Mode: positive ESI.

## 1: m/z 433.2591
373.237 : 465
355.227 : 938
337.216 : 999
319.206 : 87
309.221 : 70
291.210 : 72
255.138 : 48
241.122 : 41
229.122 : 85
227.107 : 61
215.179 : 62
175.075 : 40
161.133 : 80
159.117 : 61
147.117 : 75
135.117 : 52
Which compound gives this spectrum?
Likely formula C25H36O6 ([M+H]+, ion C25H37O6+). RT = 320 s.
Chance of each structure for C25H36O6 [M+H]+: Oleandrigenin, CC(=O)OC1CC2(O)C3CCC4CC(O)CCC4(C)C3CCC2(C)C1C1=CC(=O)OC1: 0.20; CC(=O)OC1CCC2(C)C(CCC3C2CC(O)C2(C)C(C4=CC(=O)OC4)CCC32O)C1: 0.04; CC(=O)OC1CCC2(C)C(CCC3C2CCC2(C)C(O)(C4=CC(=O)OC4)CCC32O)C1: 0.04; gitoxigenin 3-acetate, CC(=O)OC1CCC2(C)C(CCC3C2CCC2(C)C(C4=CC(=O)OC4)C(O)CC32O)C1: 0.03; none of these: 0.69
Peaks: 135.117 C10H15+; 147.117 C11H15+; 159.117 C12H15+; 161.133 C12H17+; 175.075 C11H11O2+; 215.179 C16H23+; 227.107 C15H15O2+; 229.122 C15H17O2+; 241.122 C16H17O2+; 255.138 C17H19O2+; 309.221 C22H29O+; 319.206 C23H27O+; 337.216 C23H29O2+ loss of C2H8O4; 355.227 C23H31O3+ loss of C2H6O3; 373.237 C23H33O4+ loss of C2H4O2

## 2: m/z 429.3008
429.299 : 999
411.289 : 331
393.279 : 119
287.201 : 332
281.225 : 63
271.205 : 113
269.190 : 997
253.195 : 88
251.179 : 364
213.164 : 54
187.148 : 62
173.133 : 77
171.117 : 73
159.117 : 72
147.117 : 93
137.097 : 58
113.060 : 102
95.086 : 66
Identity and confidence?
Composition C27H41O4+; not identified further. RT = 327 s.
Peaks: 95.086 C7H11+; 113.060 C6H9O2+; 137.097 C9H13O+; 147.117 C11H15+; 159.117 C12H15+; 171.117 C13H15+; 173.133 C13H17+; 187.148 C14H19+; 213.164 C16H21+; 251.179 C19H23+; 253.195 C19H25+; 269.190 C19H25O+; 271.205 C19H27O+; 287.201 C19H27O2+; 393.279 C27H37O2+ loss of 2 H2O; 411.289 C27H39O3+ loss of H2O; 429.299 C27H41O4+ precursor

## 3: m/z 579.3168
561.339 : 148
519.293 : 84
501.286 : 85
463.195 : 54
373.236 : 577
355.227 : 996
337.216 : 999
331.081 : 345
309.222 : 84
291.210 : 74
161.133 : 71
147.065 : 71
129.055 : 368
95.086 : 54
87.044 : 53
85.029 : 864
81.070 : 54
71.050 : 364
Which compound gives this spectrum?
Likely formula C31H46O10 ([M+H]+, ion C31H47O10+). RT = 324 s.
Peaks: 71.050 C4H7O+; 81.070 C6H9+; 85.029 C4H5O2+; 87.044 C4H7O2+; 95.086 C7H11+; 129.055 C6H9O3+; 147.065 C6H11O4+; 161.133 C12H17+; 291.210 C22H27+; 309.222 C22H29O+; 337.216 C23H29O2+; 355.227 C23H31O3+; 501.286 C29H41O7+ loss of C2H6O3

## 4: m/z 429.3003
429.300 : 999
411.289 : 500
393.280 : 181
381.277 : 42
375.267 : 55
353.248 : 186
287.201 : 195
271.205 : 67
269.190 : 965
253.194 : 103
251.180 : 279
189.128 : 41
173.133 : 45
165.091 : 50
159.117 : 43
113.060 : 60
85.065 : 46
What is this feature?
Composition C27H41O4+; not identified further. RT = 323 s.
Peaks: 85.065 C5H9O+; 113.060 C6H9O2+; 159.117 C12H15+; 165.091 C10H13O2+; 173.133 C13H17+; 189.128 C13H17O+; 251.180 C19H23+; 253.194 C19H25+; 269.190 C19H25O+; 271.205 C19H27O+; 287.201 C19H27O2+; 353.248 C24H33O2+ loss of C3H8O2; 393.280 C27H37O2+ loss of 2 H2O; 411.289 C27H39O3+ loss of H2O; 429.300 C27H41O4+ precursor

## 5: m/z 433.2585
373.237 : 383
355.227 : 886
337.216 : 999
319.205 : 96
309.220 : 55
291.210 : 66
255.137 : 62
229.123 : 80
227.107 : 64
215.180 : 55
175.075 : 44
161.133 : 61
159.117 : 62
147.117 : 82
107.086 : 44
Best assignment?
Likely formula C25H36O6 ([M+H]+, ion C25H37O6+). RT = 321 s.
Chance of each structure for C25H36O6 [M+H]+: Oleandrigenin, CC(=O)OC1CC2(O)C3CCC4CC(O)CCC4(C)C3CCC2(C)C1C1=CC(=O)OC1: 0.20; CC(=O)OC1CCC2(C)C(CCC3C2CC(O)C2(C)C(C4=CC(=O)OC4)CCC32O)C1: 0.04; CC(=O)OC1CCC2(C)C(CCC3C2CCC2(C)C(O)(C4=CC(=O)OC4)CCC32O)C1: 0.04; gitoxigenin 3-acetate, CC(=O)OC1CCC2(C)C(CCC3C2CCC2(C)C(C4=CC(=O)OC4)C(O)CC32O)C1: 0.03; none of these: 0.69
Peaks: 107.086 C8H11+; 147.117 C11H15+; 159.117 C12H15+; 161.133 C12H17+; 175.075 C11H11O2+; 215.180 C16H23+; 227.107 C15H15O2+; 229.123 C15H17O2+; 255.137 C17H19O2+; 319.205 C23H27O+; 337.216 C23H29O2+ loss of C2H8O4; 355.227 C23H31O3+ loss of C2H6O3; 373.237 C23H33O4+ loss of C2H4O2

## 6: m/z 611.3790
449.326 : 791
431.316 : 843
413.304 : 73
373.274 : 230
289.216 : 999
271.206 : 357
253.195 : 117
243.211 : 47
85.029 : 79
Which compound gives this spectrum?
Likely formula C33H54O10 ([M+H]+, ion C33H55O10+). RT = 323 s.
Peaks: 85.029 C4H5O2+; 243.211 C18H27+; 253.195 C19H25+; 271.206 C19H27O+; 289.216 C19H29O2+; 373.274 C24H37O3+; 431.316 C27H43O4+; 449.326 C27H45O5+

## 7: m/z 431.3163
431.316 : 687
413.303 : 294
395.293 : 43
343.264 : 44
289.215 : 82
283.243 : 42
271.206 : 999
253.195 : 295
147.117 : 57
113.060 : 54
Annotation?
Composition C27H43O4+; not identified further. RT = 326 s.
Peaks: 113.060 C6H9O2+; 147.117 C11H15+; 253.195 C19H25+; 271.206 C19H27O+; 283.243 C21H31+; 289.215 C19H29O2+; 343.264 C23H35O2+ loss of C4H8O2; 431.316 C27H43O4+ precursor

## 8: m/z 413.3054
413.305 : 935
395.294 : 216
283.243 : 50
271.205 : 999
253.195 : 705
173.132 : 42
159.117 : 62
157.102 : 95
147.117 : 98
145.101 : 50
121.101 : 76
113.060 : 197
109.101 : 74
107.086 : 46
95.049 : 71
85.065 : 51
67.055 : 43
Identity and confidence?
Composition C27H41O3+; not identified further. RT = 324 s.
Peaks: 67.055 C5H7+; 85.065 C5H9O+; 95.049 C6H7O+; 107.086 C8H11+; 109.101 C8H13+; 113.060 C6H9O2+; 121.101 C9H13+; 145.101 C11H13+; 147.117 C11H15+; 157.102 C12H13+; 159.117 C12H15+; 173.132 C13H17+; 253.195 C19H25+; 271.205 C19H27O+; 283.243 C21H31+; 395.294 C27H39O2+ loss of H2O; 413.305 C27H41O3+ precursor

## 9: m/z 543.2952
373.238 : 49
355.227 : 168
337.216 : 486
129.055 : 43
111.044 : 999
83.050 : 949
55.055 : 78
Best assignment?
Composition C31H43O8+; not identified further. RT = 322 s.
Peaks: 55.055 C4H7+; 83.050 C5H7O+; 111.044 C6H7O2+; 129.055 C6H9O3+; 337.216 C23H29O2+; 355.227 C23H31O3+; 373.238 C23H33O4+

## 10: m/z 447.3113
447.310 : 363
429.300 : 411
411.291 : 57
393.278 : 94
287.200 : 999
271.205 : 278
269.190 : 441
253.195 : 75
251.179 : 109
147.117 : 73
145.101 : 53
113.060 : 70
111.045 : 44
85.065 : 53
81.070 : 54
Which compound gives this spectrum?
Composition C27H43O5+; not identified further. RT = 325 s.
Peaks: 81.070 C6H9+; 85.065 C5H9O+; 111.045 C6H7O2+; 113.060 C6H9O2+; 145.101 C11H13+; 147.117 C11H15+; 253.195 C19H25+; 269.190 C19H25O+; 271.205 C19H27O+; 287.200 C19H27O2+; 393.278 C27H37O2+ loss of 3 H2O; 429.300 C27H41O4+ loss of H2O; 447.310 C27H43O5+ precursor

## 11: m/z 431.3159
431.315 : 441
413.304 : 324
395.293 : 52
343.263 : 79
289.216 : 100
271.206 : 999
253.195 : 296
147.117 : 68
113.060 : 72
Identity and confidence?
Composition C27H43O4+; not identified further. Possibly formed in the source. RT = 323 s.
Peaks: 113.060 C6H9O2+; 147.117 C11H15+; 253.195 C19H25+; 271.206 C19H27O+; 289.216 C19H29O2+; 343.263 C23H35O2+ loss of C4H8O2; 413.304 C27H41O3+ loss of H2O; 431.315 C27H43O4+ precursor

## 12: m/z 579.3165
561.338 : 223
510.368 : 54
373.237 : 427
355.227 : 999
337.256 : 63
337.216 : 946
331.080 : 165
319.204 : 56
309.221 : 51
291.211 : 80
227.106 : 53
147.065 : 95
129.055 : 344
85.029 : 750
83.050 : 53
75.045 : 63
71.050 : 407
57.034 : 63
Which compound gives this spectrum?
Likely formula C31H46O10 ([M+H]+, ion C31H47O10+). RT = 324 s.
Peaks: 57.034 C3H5O+; 71.050 C4H7O+; 75.045 C3H7O2+; 83.050 C5H7O+; 85.029 C4H5O2+; 129.055 C6H9O3+; 147.065 C6H11O4+; 227.106 C15H15O2+; 291.211 C22H27+; 309.221 C22H29O+; 337.216 C23H29O2+; 355.227 C23H31O3+; 373.237 C23H33O4+

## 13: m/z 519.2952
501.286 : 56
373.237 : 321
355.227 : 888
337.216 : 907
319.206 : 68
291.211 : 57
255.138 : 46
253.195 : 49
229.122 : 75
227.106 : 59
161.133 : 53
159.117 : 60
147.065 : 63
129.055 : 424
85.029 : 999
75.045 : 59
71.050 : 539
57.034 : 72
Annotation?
Composition C29H43O8+; not identified further. RT = 321 s.
Peaks: 57.034 C3H5O+; 71.050 C4H7O+; 75.045 C3H7O2+; 85.029 C4H5O2+; 129.055 C6H9O3+; 147.065 C6H11O4+; 159.117 C12H15+; 161.133 C12H17+; 227.106 C15H15O2+; 229.122 C15H17O2+; 253.195 C19H25+; 255.138 C17H19O2+; 291.211 C22H27+; 337.216 C23H29O2+; 355.227 C23H31O3+; 373.237 C23H33O4+; 501.286 C29H41O7+ loss of H2O

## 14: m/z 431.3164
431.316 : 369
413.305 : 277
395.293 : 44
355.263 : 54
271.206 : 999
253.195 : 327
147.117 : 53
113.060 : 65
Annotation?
Composition C27H43O4+; not identified further. Possibly formed in the source. RT = 325 s.
Peaks: 113.060 C6H9O2+; 147.117 C11H15+; 253.195 C19H25+; 271.206 C19H27O+; 355.263 C24H35O2+ loss of C3H8O2; 413.305 C27H41O3+ loss of H2O; 431.316 C27H43O4+ precursor

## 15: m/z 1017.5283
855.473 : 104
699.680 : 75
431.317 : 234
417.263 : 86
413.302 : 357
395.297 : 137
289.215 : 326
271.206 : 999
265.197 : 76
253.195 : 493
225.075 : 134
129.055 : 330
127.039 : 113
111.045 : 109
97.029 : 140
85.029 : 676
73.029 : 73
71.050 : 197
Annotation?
Composition C50H81O21+; not identified further. RT = 329 s.
Peaks: 71.050 C4H7O+; 73.029 C3H5O2+; 85.029 C4H5O2+; 97.029 C5H5O2+; 111.045 C6H7O2+; 127.039 C6H7O3+; 129.055 C6H9O3+; 225.075 C11H13O5+; 253.195 C19H25+; 271.206 C19H27O+; 417.263 C25H37O5+; 431.317 C27H43O4+; 855.473 C44H71O16+

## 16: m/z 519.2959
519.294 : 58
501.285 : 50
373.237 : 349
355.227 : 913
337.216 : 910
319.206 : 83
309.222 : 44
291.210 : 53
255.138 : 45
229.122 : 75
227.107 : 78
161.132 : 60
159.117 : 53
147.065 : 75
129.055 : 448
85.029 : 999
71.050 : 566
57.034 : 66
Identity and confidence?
Composition C29H43O8+; not identified further. RT = 319 s.
Peaks: 57.034 C3H5O+; 71.050 C4H7O+; 85.029 C4H5O2+; 129.055 C6H9O3+; 147.065 C6H11O4+; 159.117 C12H15+; 161.132 C12H17+; 227.107 C15H15O2+; 229.122 C15H17O2+; 255.138 C17H19O2+; 291.210 C22H27+; 309.222 C22H29O+; 337.216 C23H29O2+; 355.227 C23H31O3+; 373.237 C23H33O4+; 501.285 C29H41O7+ loss of H2O; 519.294 C29H43O8+ precursor

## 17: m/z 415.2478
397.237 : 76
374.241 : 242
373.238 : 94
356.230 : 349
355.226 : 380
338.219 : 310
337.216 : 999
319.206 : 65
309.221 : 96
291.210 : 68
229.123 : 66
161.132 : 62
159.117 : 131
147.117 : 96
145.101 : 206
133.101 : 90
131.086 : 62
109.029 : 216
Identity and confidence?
Likely formula C25H34O5 ([M+H]+, ion C25H35O5+). RT = 320 s.
Peaks: 109.029 C6H5O2+; 131.086 C10H11+; 133.101 C10H13+; 145.101 C11H13+; 147.117 C11H15+; 159.117 C12H15+; 161.132 C12H17+; 229.123 C15H17O2+; 291.210 C22H27+; 309.221 C22H29O+; 319.206 C23H27O+ loss of C2H8O4; 337.216 C23H29O2+ loss of C2H6O3; 355.226 C23H31O3+ loss of C2H4O2; 373.238 C23H33O4+ loss of C2H2O; 397.237 C25H33O4+ loss of H2O

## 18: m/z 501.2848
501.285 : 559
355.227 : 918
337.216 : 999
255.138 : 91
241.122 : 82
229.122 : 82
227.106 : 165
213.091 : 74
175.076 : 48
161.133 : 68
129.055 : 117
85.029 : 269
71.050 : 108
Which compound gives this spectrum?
Composition C29H41O7+; not identified further. RT = 320 s.
Peaks: 71.050 C4H7O+; 85.029 C4H5O2+; 129.055 C6H9O3+; 161.133 C12H17+; 175.076 C11H11O2+; 213.091 C14H13O2+; 227.106 C15H15O2+; 229.122 C15H17O2+; 241.122 C16H17O2+; 255.138 C17H19O2+; 337.216 C23H29O2+; 355.227 C23H31O3+; 501.285 C29H41O7+ precursor

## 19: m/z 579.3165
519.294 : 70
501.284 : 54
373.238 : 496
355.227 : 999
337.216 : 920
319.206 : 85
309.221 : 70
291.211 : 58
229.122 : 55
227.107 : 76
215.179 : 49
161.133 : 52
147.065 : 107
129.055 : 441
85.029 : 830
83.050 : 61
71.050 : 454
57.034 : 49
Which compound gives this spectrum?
Likely formula C31H46O10 ([M+H]+, ion C31H47O10+). RT = 321 s.
Peaks: 57.034 C3H5O+; 71.050 C4H7O+; 83.050 C5H7O+; 85.029 C4H5O2+; 129.055 C6H9O3+; 147.065 C6H11O4+; 161.133 C12H17+; 215.179 C16H23+; 227.107 C15H15O2+; 229.122 C15H17O2+; 291.211 C22H27+; 309.221 C22H29O+; 337.216 C23H29O2+; 355.227 C23H31O3+; 373.238 C23H33O4+; 501.284 C29H41O7+ loss of C2H6O3; 519.294 C29H43O8+ loss of C2H4O2

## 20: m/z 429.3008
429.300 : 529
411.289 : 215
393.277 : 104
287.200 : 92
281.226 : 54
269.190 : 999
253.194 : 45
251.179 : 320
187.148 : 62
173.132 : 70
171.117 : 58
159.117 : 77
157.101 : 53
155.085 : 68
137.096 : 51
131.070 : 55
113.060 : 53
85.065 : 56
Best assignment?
Composition C27H41O4+; not identified further. RT = 328 s.
Peaks: 85.065 C5H9O+; 113.060 C6H9O2+; 131.070 C6H11O3+; 137.096 C9H13O+; 155.085 C12H11+; 157.101 C12H13+; 159.117 C12H15+; 171.117 C13H15+; 173.132 C13H17+; 187.148 C14H19+; 251.179 C19H23+; 253.194 C19H25+; 269.190 C19H25O+; 281.226 C21H29+; 287.200 C19H27O2+; 411.289 C27H39O3+ loss of H2O; 429.300 C27H41O4+ precursor

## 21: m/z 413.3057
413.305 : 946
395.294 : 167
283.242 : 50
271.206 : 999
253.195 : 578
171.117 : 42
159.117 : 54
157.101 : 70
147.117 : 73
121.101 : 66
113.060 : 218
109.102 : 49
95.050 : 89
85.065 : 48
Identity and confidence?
Composition C27H41O3+; not identified further. RT = 325 s.
Peaks: 85.065 C5H9O+; 95.050 C6H7O+; 109.102 C8H13+; 113.060 C6H9O2+; 121.101 C9H13+; 147.117 C11H15+; 157.101 C12H13+; 159.117 C12H15+; 171.117 C13H15+; 253.195 C19H25+; 271.206 C19H27O+; 283.242 C21H31+; 395.294 C27H39O2+ loss of H2O; 413.305 C27H41O3+ precursor

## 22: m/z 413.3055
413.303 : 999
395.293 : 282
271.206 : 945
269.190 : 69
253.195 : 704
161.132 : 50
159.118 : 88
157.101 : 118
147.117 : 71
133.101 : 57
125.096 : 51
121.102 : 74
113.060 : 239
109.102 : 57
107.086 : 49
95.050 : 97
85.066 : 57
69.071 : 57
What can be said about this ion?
Composition C27H41O3+; not identified further. Class: Steroids and steroid derivatives. RT = 326 s.
Peaks: 69.071 C5H9+; 85.066 C5H9O+; 95.050 C6H7O+; 107.086 C8H11+; 109.102 C8H13+; 113.060 C6H9O2+; 121.102 C9H13+; 125.096 C8H13O+; 133.101 C10H13+; 147.117 C11H15+; 157.101 C12H13+; 159.118 C12H15+; 161.132 C12H17+; 253.195 C19H25+; 269.190 C19H25O+; 271.206 C19H27O+; 413.303 C27H41O3+ precursor

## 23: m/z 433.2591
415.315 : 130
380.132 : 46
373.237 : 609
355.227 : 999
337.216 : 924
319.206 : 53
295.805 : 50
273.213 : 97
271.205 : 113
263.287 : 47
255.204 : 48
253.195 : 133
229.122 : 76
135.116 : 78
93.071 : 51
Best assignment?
Likely formula C25H36O6 ([M+H]+, ion C25H37O6+). RT = 325 s.
Chance of each structure for C25H36O6 [M+H]+: Oleandrigenin, CC(=O)OC1CC2(O)C3CCC4CC(O)CCC4(C)C3CCC2(C)C1C1=CC(=O)OC1: 0.20; CC(=O)OC1CCC2(C)C(CCC3C2CC(O)C2(C)C(C4=CC(=O)OC4)CCC32O)C1: 0.04; CC(=O)OC1CCC2(C)C(CCC3C2CCC2(C)C(O)(C4=CC(=O)OC4)CCC32O)C1: 0.04; gitoxigenin 3-acetate, CC(=O)OC1CCC2(C)C(CCC3C2CCC2(C)C(C4=CC(=O)OC4)C(O)CC32O)C1: 0.03; none of these: 0.69
Peaks: 93.071 C7H9+; 135.116 C10H15+; 229.122 C15H17O2+; 253.195 C19H25+; 271.205 C19H27O+; 319.206 C23H27O+; 337.216 C23H29O2+ loss of C2H8O4; 355.227 C23H31O3+ loss of C2H6O3; 373.237 C23H33O4+ loss of C2H4O2

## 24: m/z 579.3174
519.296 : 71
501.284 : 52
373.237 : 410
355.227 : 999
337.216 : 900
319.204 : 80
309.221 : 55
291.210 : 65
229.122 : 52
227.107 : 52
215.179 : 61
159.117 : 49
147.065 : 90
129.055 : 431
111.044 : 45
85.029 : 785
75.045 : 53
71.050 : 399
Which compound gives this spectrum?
Likely formula C31H46O10 ([M+H]+, ion C31H47O10+). RT = 320 s.
Peaks: 71.050 C4H7O+; 75.045 C3H7O2+; 85.029 C4H5O2+; 111.044 C6H7O2+; 129.055 C6H9O3+; 147.065 C6H11O4+; 159.117 C12H15+; 215.179 C16H23+; 227.107 C15H15O2+; 229.122 C15H17O2+; 291.210 C22H27+; 309.221 C22H29O+; 337.216 C23H29O2+; 355.227 C23H31O3+; 373.237 C23H33O4+; 501.284 C29H41O7+ loss of C2H6O3; 519.296 C29H43O8+ loss of C2H4O2

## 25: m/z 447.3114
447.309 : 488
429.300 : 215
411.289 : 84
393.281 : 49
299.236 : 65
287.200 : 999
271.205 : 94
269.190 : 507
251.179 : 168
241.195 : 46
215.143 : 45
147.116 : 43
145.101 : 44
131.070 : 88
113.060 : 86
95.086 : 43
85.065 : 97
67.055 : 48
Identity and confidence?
Composition C27H43O5+; not identified further. RT = 328 s.
Peaks: 67.055 C5H7+; 85.065 C5H9O+; 95.086 C7H11+; 113.060 C6H9O2+; 131.070 C6H11O3+; 145.101 C11H13+; 147.116 C11H15+; 215.143 C15H19O+; 241.195 C18H25+; 269.190 C19H25O+; 271.205 C19H27O+; 287.200 C19H27O2+; 411.289 C27H39O3+ loss of 2 H2O; 429.300 C27H41O4+ loss of H2O; 447.309 C27H43O5+ precursor

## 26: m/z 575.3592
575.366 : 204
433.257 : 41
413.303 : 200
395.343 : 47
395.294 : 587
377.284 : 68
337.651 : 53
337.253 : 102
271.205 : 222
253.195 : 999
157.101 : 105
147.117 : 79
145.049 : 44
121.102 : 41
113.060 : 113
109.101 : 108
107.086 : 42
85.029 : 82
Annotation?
Composition C33H51O8+; not identified further. RT = 325 s.
Peaks: 85.029 C4H5O2+; 107.086 C8H11+; 109.101 C8H13+; 113.060 C6H9O2+; 121.102 C9H13+; 145.049 C6H9O4+; 147.117 C11H15+; 157.101 C12H13+; 253.195 C19H25+; 271.205 C19H27O+; 337.253 C24H33O+; 377.284 C27H37O+; 395.294 C27H39O2+

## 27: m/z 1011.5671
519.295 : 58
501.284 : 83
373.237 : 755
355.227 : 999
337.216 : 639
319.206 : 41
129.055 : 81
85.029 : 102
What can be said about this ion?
Unknown. RT = 320 s

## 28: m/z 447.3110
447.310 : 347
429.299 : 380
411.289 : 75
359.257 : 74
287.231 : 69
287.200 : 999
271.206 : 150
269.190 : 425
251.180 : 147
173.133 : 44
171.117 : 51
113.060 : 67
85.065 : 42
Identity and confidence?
Composition C27H43O5+; not identified further. RT = 327 s.
Peaks: 85.065 C5H9O+; 113.060 C6H9O2+; 171.117 C13H15+; 173.133 C13H17+; 269.190 C19H25O+; 271.206 C19H27O+; 287.200 C19H27O2+; 359.257 C23H35O3+ loss of C4H8O2; 411.289 C27H39O3+ loss of 2 H2O; 429.299 C27H41O4+ loss of H2O; 447.310 C27H43O5+ precursor

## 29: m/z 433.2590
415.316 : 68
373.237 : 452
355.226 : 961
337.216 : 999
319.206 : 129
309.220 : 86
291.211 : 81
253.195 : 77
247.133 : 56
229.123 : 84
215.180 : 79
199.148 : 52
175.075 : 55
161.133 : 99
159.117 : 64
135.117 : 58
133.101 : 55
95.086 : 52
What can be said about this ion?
Likely formula C25H36O6 ([M+H]+, ion C25H37O6+). Class: Steroids and steroid derivatives. RT = 324 s.
Chance of each structure for C25H36O6 [M+H]+: Oleandrigenin, CC(=O)OC1CC2(O)C3CCC4CC(O)CCC4(C)C3CCC2(C)C1C1=CC(=O)OC1: 0.20; CC(=O)OC1CCC2(C)C(CCC3C2CC(O)C2(C)C(C4=CC(=O)OC4)CCC32O)C1: 0.04; CC(=O)OC1CCC2(C)C(CCC3C2CCC2(C)C(O)(C4=CC(=O)OC4)CCC32O)C1: 0.04; gitoxigenin 3-acetate, CC(=O)OC1CCC2(C)C(CCC3C2CCC2(C)C(C4=CC(=O)OC4)C(O)CC32O)C1: 0.03; none of these: 0.69
Peaks: 95.086 C7H11+; 133.101 C10H13+; 135.117 C10H15+; 159.117 C12H15+; 161.133 C12H17+; 175.075 C11H11O2+; 199.148 C15H19+; 215.180 C16H23+; 229.123 C15H17O2+; 247.133 C15H19O3+; 253.195 C19H25+; 291.211 C22H27+; 319.206 C23H27O+; 337.216 C23H29O2+ loss of C2H8O4; 355.226 C23H31O3+ loss of C2H6O3; 373.237 C23H33O4+ loss of C2H4O2

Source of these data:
Source: Rohdea japonica
MS platform: Orbitrap Fusion
Setting: botanical garden, adult live plants
Material: leaf
Study: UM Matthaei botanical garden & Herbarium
Keywords: Plant peptides
MassIVE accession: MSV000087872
